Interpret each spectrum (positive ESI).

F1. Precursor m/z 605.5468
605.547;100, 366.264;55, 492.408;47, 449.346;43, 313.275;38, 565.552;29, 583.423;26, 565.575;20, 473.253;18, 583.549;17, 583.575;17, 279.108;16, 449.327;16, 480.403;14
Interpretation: No confident match or formula. Eluted at 8.8 min.

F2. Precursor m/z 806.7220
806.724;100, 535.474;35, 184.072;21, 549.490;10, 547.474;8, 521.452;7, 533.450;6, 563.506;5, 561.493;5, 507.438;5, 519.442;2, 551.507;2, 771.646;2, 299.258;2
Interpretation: Lipid: TG 47:2 (C50H92O6, [M+NH4]+). Eluted at 10.0 min.
Fragment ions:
  806.724 = precursor
  563.506 = C36H67O4+
  549.490 = C35H65O4+
  547.474 = C35H63O4+
  535.474 = C34H63O4+
  519.442 = C33H59O4+
  507.438 = C32H59O4+
  299.258 = C18H35O3+

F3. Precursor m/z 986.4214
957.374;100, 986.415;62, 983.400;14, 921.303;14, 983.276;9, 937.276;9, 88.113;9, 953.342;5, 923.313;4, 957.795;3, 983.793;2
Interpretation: No annotation. Eluted at 10.4 min.

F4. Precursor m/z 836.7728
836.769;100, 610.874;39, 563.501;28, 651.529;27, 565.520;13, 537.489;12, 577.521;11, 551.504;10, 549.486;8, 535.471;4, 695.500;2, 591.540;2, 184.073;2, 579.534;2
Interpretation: Level 3: TG 49:1 | C52H98O6 | [M+NH4]+. Eluted at 10.5 min.
Fragment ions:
  836.769 = precursor
  579.534 = C37H71O4+
  577.521 = C37H69O4+
  565.520 = C36H69O4+
  563.501 = C36H67O4+
  551.504 = C35H67O4+
  549.486 = C35H65O4+
  537.489 = C34H65O4+
  535.471 = C34H63O4+

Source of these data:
Organism or sample type: Mus musculus
Run details: material: retinal tissue; time: 1 year old; genotype: ABCA1/ABCG1 double knockout, RPE specific (Tyrosinase Cre); sex: female; method: QTOF positive mode
Title: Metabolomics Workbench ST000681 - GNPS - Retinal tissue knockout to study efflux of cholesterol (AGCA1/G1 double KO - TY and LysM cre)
